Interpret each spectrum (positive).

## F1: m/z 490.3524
413.3047 100 C27H41O3+ loss of C2H7NO2
395.2943 37 C27H39O2+ loss of C2H9NO3
285.1849 9 C19H25O2+
257.1536 7 C17H21O2+
245.1536 8 C16H21O2+
231.1377 11 C15H19O2+
219.2107 24 C16H27+
217.1224 14 C14H17O2+
207.1015 10 C12H15O3+
205.1948 23 C15H25+
203.1064 11 C13H15O2+
193.0860 7 C11H13O3+
189.0907 9 C12H13O2+
177.1635 10 C13H21+
175.0752 16 C11H11O2+
173.1323 7 C13H17+
163.1479 11 C12H19+
159.1168 8 C12H15+
151.1480 19 C11H19+
149.1324 9 C11H17+
137.1323 13 C10H17+
135.1167 9
123.1167 21
121.1011 10
109.1011 28 C8H13+
107.0853 7 C8H11+
95.0855 28 C7H11+
81.0699 11 C6H9+
Composition C29H48NO5+; not identified further. Estimated probability 1.00. It comes off at 7.3 min.

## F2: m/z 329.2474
329.2472 100 precursor
311.2368 11 C22H31O+ loss of H2O
287.2365 9 C20H31O+ loss of C2H2O
269.2260 11 C20H29+ loss of C2H4O2
201.1635 9 C15H21+
177.0907 10 C11H13O2+
173.1323 11 C13H17+
163.1479 9 C12H19+
161.1322 9 C12H17+
159.1168 14 C12H15+
149.1324 12 C11H17+
147.1166 11 C11H15+
145.1010 12 C11H13+
137.1323 13 C10H17+
135.1166 12
135.0802 24 C9H11O+
133.1010 13
123.1167 13
121.1010 14
119.0854 12 C9H11+
109.1011 21 C8H13+
107.0854 17 C8H11+
95.0854 34 C7H11+
93.0698 8 C7H9+
83.0856 13 C6H11+
81.0700 21 C6H9+
69.0702 10 C5H9+
55.0547 11 C4H7+
Composition C22H33O2+; not identified further. Estimated probability 1.00. It comes off at 7.5 min.

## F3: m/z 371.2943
371.2925 19 precursor
353.2827 4 C25H37O+ loss of H2O
271.2417 10 C20H31+
203.1794 8 C15H23+
191.1794 4 C14H23+
187.1480 5 C14H19+
177.1637 100 C13H21+
175.1482 4 C13H19+
173.1325 6 C13H17+
163.1481 8 C12H19+
161.1324 6 C12H17+
159.1168 6 C12H15+
149.1326 6 C11H17+
147.1167 8 C11H15+
145.1011 5 C11H13+
137.1325 4
135.1167 8
133.1011 9
123.1167 7
121.1011 13
119.0854 10 C9H11+
109.1012 15 C8H13+
107.0855 12 C8H11+
95.0855 21 C7H11+
93.0699 5 C7H9+
83.0856 6 C6H11+
81.0700 10 C6H9+
69.0702 6 C5H9+
Composition C25H39O2+; not identified further. Class: Prenol lipids. Estimated probability 1.00. It comes off at 7.4 min.

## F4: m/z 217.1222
217.1223 100 precursor
199.1115 32 C14H15O+ loss of H2O
189.1272 33 C13H17O+ loss of CO
175.1117 4 C12H15O+ loss of C2H2O
175.0754 3 C11H11O2+ loss of C3H6
173.1324 19 C13H17+ loss of CO2
173.0967 2
171.1167 33 C13H15+ loss of CH2O2
161.1324 6 C12H17+ loss of C2O2
161.0961 3 C11H13O+ loss of C3H4O
158.1091 5
157.1011 4 C12H13+ loss of C2H4O2
156.0933 14 C12H12+•
147.1167 15 C11H15+ loss of C3H2O2
147.0802 3 C10H11O+ loss of C4H6O
145.1011 53 C11H13+ loss of C3H4O2
144.0932 6 C11H12+•
143.0855 12 C11H11+ loss of C3H6O2
133.1010 4
131.0854 14 C10H11+ loss of C4H6O2
129.0698 5 C10H9+ loss of C4H8O2
119.0855 9 C9H11+ loss of C5H6O2
117.0697 7 C9H9+
109.1011 2
107.0855 3 C8H11+
105.0698 6 C8H9+
93.0699 3 C7H9+
91.0541 3 C7H7+
Composition C14H17O2+; not identified further. Estimated probability 1.00. It comes off at 7.4 min.

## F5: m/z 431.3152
431.3150 62 precursor
413.3045 63 C27H41O3+ loss of H2O
395.2935 42 C27H39O2+ loss of 2 H2O
385.3094 19 C26H41O2+ loss of CH2O2
371.2944 76 C25H39O2+ loss of C2H4O2
367.2995 29 C26H39O+ loss of CH2O2 + H2O
205.1949 28 C15H25+
189.1272 24 C13H17O+
177.1636 62 C13H21+
173.1323 20 C13H17+
163.1481 39 C12H19+
159.1166 21 C12H15+
151.1480 38 C11H19+
149.1325 23 C11H17+
147.1167 28 C11H15+
137.1324 30 C10H17+
135.1167 25
133.1011 27
123.1166 48
121.1011 37
119.0855 25 C9H11+
109.1011 70 C8H13+
107.0854 26 C8H11+
97.1012 22 C7H13+
95.0855 100 C7H11+
83.0856 33 C6H11+
81.0700 48 C6H9+
69.0702 22 C5H9+
Composition C27H43O4+; not identified further. Estimated probability 1.00. It comes off at 7.5 min.

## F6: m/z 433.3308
415.3205 100 C27H43O3+ loss of H2O
397.3099 56 C27H41O2+ loss of 2 H2O
373.3125 17
277.1794 26 C17H25O3+
265.1793 27 C16H25O3+
263.1634 21 C16H23O3+
259.1691 34 C17H23O2+
245.1533 38 C16H21O2+
233.1530 17 C15H21O2+
205.1950 61 C15H25+
187.1477 18 C14H19+
177.1638 19 C13H21+
163.1479 18 C12H19+
159.1167 21 C12H15+
151.1480 39 C11H19+
149.1325 21 C11H17+
145.1011 16 C11H13+
137.1324 34 C10H17+
135.1167 21
133.1009 23
123.1168 33
121.1011 26
119.0854 16 C9H11+
109.1011 55 C8H13+
107.0854 22 C8H11+
95.0855 77 C7H11+
83.0855 24 C6H11+
81.0700 38 C6H9+
Composition C27H45O4+; not identified further. Estimated probability 1.00. It comes off at 7.3 min.

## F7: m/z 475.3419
415.3206 64 C27H43O3+ loss of C2H4O2
397.3113 39
233.1535 28 C15H21O2+
219.1381 23 C14H19O2+
189.1634 23 C14H21+
187.1479 23 C14H19+
177.1637 61 C13H21+
175.1481 24 C13H19+
173.1325 32 C13H17+
163.1481 26 C12H19+
161.1326 23 C12H17+
159.1167 31 C12H15+
151.1481 61 C11H19+
149.1325 23 C11H17+
147.1166 30 C11H15+
145.1012 24 C11H13+
137.1324 37 C10H17+
133.1011 63
123.1167 53
121.1011 31
119.0854 36 C9H11+
109.1011 83 C8H13+
107.0855 30 C8H11+
105.0698 25 C8H9+
95.0855 100 C7H11+
83.0856 32 C6H11+
81.0700 49 C6H9+
69.0702 24 C5H9+
Composition C29H47O5+; not identified further. Estimated probability 1.00. It comes off at 7.3 min.

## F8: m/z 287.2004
287.2008 100 precursor
269.1902 22 C19H25O+ loss of H2O
243.2109 13 C18H27+ loss of CO2
241.1950 54 C18H25+ loss of CH2O2
231.1382 10 C15H19O2+ loss of C4H8
199.1481 14 C15H19+ loss of C4H8O2
187.1480 20 C14H19+
185.1324 21 C14H17+
177.0911 11 C11H13O2+
175.1481 12 C13H19+
173.1324 34 C13H17+
171.1166 20 C13H15+
161.1324 54 C12H17+
159.1168 23 C12H15+
157.1009 11 C12H13+
147.1167 15 C11H15+
145.1010 20 C11H13+
135.1166 13
133.1010 22
123.1167 10
121.1011 17
119.0854 25 C9H11+
109.1011 17 C8H13+
107.0854 23 C8H11+
105.0698 16 C8H9+
95.0855 24 C7H11+
93.0698 12 C7H9+
81.0700 16 C6H9+
Composition C19H27O2+; not identified further. Estimated probability 1.00. It comes off at 7.4 min.

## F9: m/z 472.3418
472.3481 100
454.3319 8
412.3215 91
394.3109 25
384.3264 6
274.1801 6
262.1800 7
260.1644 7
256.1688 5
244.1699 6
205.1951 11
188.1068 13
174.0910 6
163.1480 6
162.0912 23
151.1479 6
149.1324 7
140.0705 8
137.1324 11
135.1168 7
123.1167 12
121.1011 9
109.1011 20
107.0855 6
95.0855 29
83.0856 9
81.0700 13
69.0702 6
Unassigned. It comes off at 7.5 min.

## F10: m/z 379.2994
379.2995 100 precursor
361.2889 6 C27H37+ loss of H2O
241.1588 6 C17H21O+
227.1431 16 C16H19O+
213.1274 6 C15H17O+
209.1323 17 C16H17+
205.1952 5 C15H25+
201.1275 6 C14H17O+
197.1324 5 C15H17+
187.1117 8 C13H15O+
183.1169 9 C14H15+
177.1641 5 C13H21+
175.1113 6 C12H15O+
173.0960 13 C12H13O+
171.1165 5 C13H15+
163.1479 6 C12H19+
161.0962 9 C11H13O+
159.0803 21 C11H11O+
145.1013 5 C11H13+
143.0853 5 C11H11+
131.0855 5 C10H11+
123.1166 8
109.1011 13 C8H13+
107.0853 5 C8H11+
95.0854 19 C7H11+
83.0857 7 C6H11+
81.0700 9 C6H9+
69.0701 6 C5H9+
Ion formula probably C27H39O+. Estimated probability 0.79. It comes off at 7.5 min.

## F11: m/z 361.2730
361.2731 100 precursor
217.1950 16 C16H25+
205.1949 27 C15H25+
203.1793 22 C15H23+
189.1635 29 C14H21+
177.1636 62 C13H21+
163.1480 31 C12H19+
161.1325 15 C12H17+
155.0702 45 C8H11O3+
151.1480 17 C11H19+
149.1325 21 C11H17+
147.1167 19 C11H15+
137.1323 14 C10H17+
135.1166 24
133.1011 23
129.0545 15 C6H9O3+
123.1167 26
121.1011 31
119.0854 20 C9H11+
109.1011 49 C8H13+
107.0854 25 C8H11+
97.1011 10 C7H13+
95.0855 59 C7H11+
93.0698 15 C7H9+
83.0856 23 C6H11+
81.0700 32 C6H9+
69.0702 15 C5H9+
55.0547 11 C4H7+
Composition C23H37O3+; not identified further. Estimated probability 1.00. It comes off at 7.5 min.

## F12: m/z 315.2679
315.2677 100 precursor
297.2575 48 C22H33+ loss of H2O
271.2420 28 C20H31+ loss of C2H4O
227.1792 14 C17H23+ loss of C5H12O
215.1793 24 C16H23+
201.1637 21 C15H21+
189.1635 29 C14H21+
187.1479 25 C14H19+
177.1637 63 C13H21+
175.1482 18 C13H19+
173.1324 19 C13H17+
163.1480 36 C12H19+
161.1326 19 C12H17+
159.1168 18 C12H15+
147.1168 22 C11H15+
145.1011 20 C11H13+
135.1167 27
133.1010 22
123.1168 18
121.1011 38
119.0854 25 C9H11+
109.1011 48 C8H13+
107.0855 38 C8H11+
95.0855 58 C7H11+
93.0699 25 C7H9+
83.0856 19 C6H11+
81.0700 27 C6H9+
69.0701 16 C5H9+
Composition C22H35O+; not identified further. Class: Steroids and steroid derivatives. Estimated probability 1.00. It comes off at 7.5 min.
Ranked candidates: Ganaxolone, CC(=O)C1CCC2C3CCC4CC(C)(O)CCC4(C)C3CCC12C as [M+H-H2O]+ (0.22); CC(=O)C1CCC2C3CC=C4CC(C)CCC4(C)C3CCC12C as [M+H]+ (0.19); CC(=O)C1CCC2C1(C)CCC1C3(C)CCC(O)CC3CCC12C as [M+H-H2O]+ (0.07); CC=C1CCC2C3CCC4CC(C)(O)CCC4(C)C3CC(O)C12C as [M+H-H2O]+ (0.07); CC(CO)C1CCC2C3CC=C4CC(O)CCC4(C)C3CCC12C as [M+H-H2O]+ (0.07); other (0.38)

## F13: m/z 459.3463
423.3256 42 C29H43O2+ loss of 2 H2O
399.3279 36
381.3156 100 C27H41O+ loss of C2H6O3
363.3047 37 C27H39+ loss of C2H8O4
339.3041 51 C25H39+
229.1588 54 C16H21O+
211.1481 30 C16H19+
187.1480 37 C14H19+
185.1322 50 C14H17+
177.1635 72 C13H21+
173.1323 36 C13H17+
171.1167 40 C13H15+
163.1480 31 C12H19+
161.1323 28 C12H17+
159.1168 51 C12H15+
157.1012 33 C12H13+
151.1480 33 C11H19+
145.1010 44 C11H13+
135.1168 27
133.1010 36
123.1167 43
121.1011 47
119.0855 82 C9H11+
109.1011 75 C8H13+
107.0855 32 C8H11+
95.0855 93 C7H11+
83.0856 27 C6H11+
81.0700 44 C6H9+
C29H47O4+; most likely C29H46O4 as [M+H]+. No structure assigned. Class: Prenol lipids. Estimated probability 0.74. It comes off at 7.5 min.

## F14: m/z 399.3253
399.3253 57 precursor
381.3157 42 C27H41O+ loss of H2O
381.2767 21
207.1379 38 C13H19O2+
205.1950 47 C15H25+
203.1794 22 C15H23+
191.1793 55 C14H23+
189.1637 37 C14H21+
177.1636 54 C13H21+
163.1481 41 C12H19+
159.1169 22 C12H15+
149.1324 49 C11H17+
149.0961 21 C10H13O+
147.1168 28 C11H15+
145.1010 21 C11H13+
137.1323 29 C10H17+
135.1167 75
133.1010 45
123.1167 57
121.1011 50
119.0854 30 C9H11+
109.1012 93 C8H13+
107.0854 54 C8H11+
95.0855 100 C7H11+
93.0699 27 C7H9+
83.0856 23 C6H11+
81.0700 58 C6H9+
69.0702 24 C5H9+
Composition C27H43O2+; not identified further. Estimated probability 1.00. It comes off at 7.4 min.

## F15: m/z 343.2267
343.2266 43 precursor
325.2160 19 C22H29O2+ loss of H2O
199.1481 5 C15H19+
193.1223 7 C12H17O2+
185.1325 7 C14H17+
175.1117 7 C12H15O+
171.1168 7 C13H15+
167.1064 8 C10H15O2+
161.0962 5 C11H13O+
159.1168 8 C12H15+
157.1011 7 C12H13+
149.0961 10 C10H13O+
147.1167 12 C11H15+
145.1011 11 C11H13+
143.0854 5 C11H11+
137.0960 5 C9H13O+
135.1164 6
135.0803 100 C9H11O+
133.1010 15
131.0853 11 C10H11+
121.1011 8
121.0647 12 C8H9O+
119.0855 9 C9H11+
107.0855 15 C8H11+
105.0698 9 C8H9+
95.0855 11 C7H11+
93.0699 11 C7H9+
81.0700 7 C6H9+
Composition C22H31O3+; not identified further. Estimated probability 1.00. It comes off at 7.5 min.

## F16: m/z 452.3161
452.3150 100 precursor
314.1750 17 C19H24NO3+
302.1747 11 C18H24NO3+
300.1591 19 C18H22NO3+
274.1436 18 C16H20NO3+
272.1280 9 C16H18NO3+
260.1280 17 C15H18NO3+
254.1539 10 C17H20NO+
248.1280 27 C14H18NO3+
246.1124 11 C14H16NO3+
234.1124 55 C13H16NO3+
232.0967 11 C13H14NO3+
217.1951 10 C16H25+
214.1225 15 C14H16NO+
205.1950 14 C15H25+
202.1224 10 C13H16NO+
188.1068 28 C12H14NO+
186.0913 9 C12H12NO+
177.1637 19 C13H21+
163.1480 9 C12H19+
149.1325 9 C11H17+
135.1166 9
123.1168 13
121.1011 9
109.1011 22 C8H13+
95.0855 26 C7H11+
83.0856 9 C6H11+
81.0700 14 C6H9+
Ion formula probably C29H42NO3+. Estimated probability 0.83. It comes off at 7.4 min.

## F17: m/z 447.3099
387.2892 66 C25H39O3+ loss of C2H4O2
369.2785 49 C25H37O2+ loss of C2H6O3
341.2835 31 C24H37O+
271.2414 30 C20H31+
245.2264 20 C18H29+
217.1952 19 C16H25+
205.1949 100 C15H25+
203.1795 23 C15H23+
189.1637 19 C14H21+
177.1636 36 C13H21+
163.1480 25 C12H19+
159.1169 15 C12H15+
151.1480 32 C11H19+
149.1324 25 C11H17+
147.1166 26 C11H15+
137.1324 16 C10H17+
135.1166 27
133.1010 29
123.1167 34
121.1011 28
119.0855 48 C9H11+
109.1011 44 C8H13+
107.0855 23 C8H11+
97.0647 23 C6H9O+
95.0855 60 C7H11+
93.0699 15 C7H9+
83.0856 23 C6H11+
81.0700 25 C6H9+
Composition C27H43O5+; not identified further. Estimated probability 0.99. It comes off at 7.5 min.

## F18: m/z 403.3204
403.3206 45 precursor
385.3097 46 C26H41O2+ loss of H2O
367.2993 38 C26H39O+ loss of 2 H2O
327.2679 24 C23H35O+ loss of C3H8O2
273.2574 88 C20H33+
205.1951 32 C15H25+
177.1636 54 C13H21+
173.1323 26 C13H17+
163.1480 53 C12H19+
159.1168 30 C12H15+
151.1480 46 C11H19+
149.1324 29 C11H17+
147.1166 24 C11H15+
145.1011 39 C11H13+
137.1324 33 C10H17+
135.1167 27
131.0854 24 C10H11+
123.1167 50
121.1011 36
119.0855 32 C9H11+
109.1011 75 C8H13+
107.0854 34 C8H11+
105.0698 84 C8H9+
97.1011 26 C7H13+
95.0855 100 C7H11+
87.0441 35 C4H7O2+
83.0856 37 C6H11+
81.0700 49 C6H9+
Composition C26H43O3+; not identified further. Estimated probability 1.00. It comes off at 7.4 min.

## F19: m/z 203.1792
203.1794 100 precursor
185.1323 4
185.0962 9
175.1480 8 C13H19+ loss of C2H4
175.1119 4
174.1402 23 C13H18+•
161.1325 16 C12H17+ loss of C3H6
159.1168 14 C12H15+ loss of C3H8
157.1012 7
147.1167 28 C11H15+ loss of C4H8
147.0802 2
145.1011 4 C11H13+ loss of C4H10
142.0776 2
135.1166 3
133.1010 34
131.0855 9 C10H11+ loss of C5H12
121.1011 9
119.0854 22 C9H11+ loss of C6H12
117.0697 5 C9H9+ loss of C6H14
109.1011 10 C8H13+ loss of C7H10
107.0854 8 C8H11+ loss of C7H12
105.0698 12 C8H9+ loss of C7H14
95.0855 14 C7H11+
93.0699 6 C7H9+
91.0542 4 C7H7+
83.0856 4 C6H11+
81.0700 6 C6H9+
55.0547 3 C4H7+
Composition C15H23+; not identified further. Estimated probability 1.00. It comes off at 7.4 min.

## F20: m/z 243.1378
243.1379 100 precursor
225.1274 29 C16H17O+ loss of H2O
215.1429 14 C15H19O+ loss of CO
201.1273 11 C14H17O+ loss of C2H2O
201.0909 8 C13H13O2+ loss of C3H6
199.1480 27 C15H19+ loss of CO2
199.1116 9 C14H15O+ loss of C2H4O
197.1323 47 C15H17+ loss of CH2O2
187.0747 5 C12H11O2+ loss of C4H8
183.1167 13 C14H15+ loss of C2H4O2
183.0805 6 C13H11O+ loss of C3H8O
182.1089 13 C14H14+•
173.1323 11 C13H17+ loss of C3H2O2
171.1167 28 C13H15+ loss of C3H4O2
170.1088 7 C13H14+•
169.1011 15 C13H13+ loss of C3H6O2
159.1166 8 C12H15+ loss of C4H4O2
157.1012 24 C12H13+ loss of C4H6O2
156.0934 9 C12H12+•
155.0855 12 C12H11+ loss of C4H8O2
145.1010 11 C11H13+ loss of C5H6O2
143.0854 25 C11H11+
142.0776 6 C11H10+•
133.1010 8
131.0854 5 C10H11+
129.0697 8 C10H9+
119.0855 7 C9H11+
105.0698 5 C8H9+
Composition C16H19O2+; not identified further. Estimated probability 1.00. It comes off at 7.4 min.

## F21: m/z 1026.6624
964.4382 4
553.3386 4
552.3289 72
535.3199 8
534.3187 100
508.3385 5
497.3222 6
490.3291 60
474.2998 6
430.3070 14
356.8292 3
No confident match or formula. It comes off at 7.4 min.

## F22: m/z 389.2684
389.2679 16 precursor
347.2578 79 C22H35O3+ loss of C2H2O
329.2472 100 C22H33O2+ loss of C2H4O2
311.2365 13 C22H31O+ loss of C2H6O3
287.2365 25 C20H31O+
269.2263 13 C20H29+
259.2417 14 C19H31+
259.1686 6 C17H23O2+
191.1065 9 C12H15O2+
179.1064 7 C11H15O2+
177.0910 8 C11H13O2+
173.1321 6 C13H17+
163.1479 6 C12H19+
159.1166 9 C12H15+
149.1324 9 C11H17+
145.1010 7 C11H13+
137.1324 13 C10H17+
135.1165 8
133.1010 9
123.1166 10
121.1010 10
119.0855 7 C9H11+
109.1011 15 C8H13+
107.0854 8 C8H11+
95.0854 21 C7H11+
83.0856 10 C6H11+
81.0699 12 C6H9+
55.0547 6 C4H7+
Composition C24H37O4+; not identified further. Estimated probability 1.00. It comes off at 7.5 min.

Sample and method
Source given for the study: environmental samples
Acquired on: Q Exactive
Method: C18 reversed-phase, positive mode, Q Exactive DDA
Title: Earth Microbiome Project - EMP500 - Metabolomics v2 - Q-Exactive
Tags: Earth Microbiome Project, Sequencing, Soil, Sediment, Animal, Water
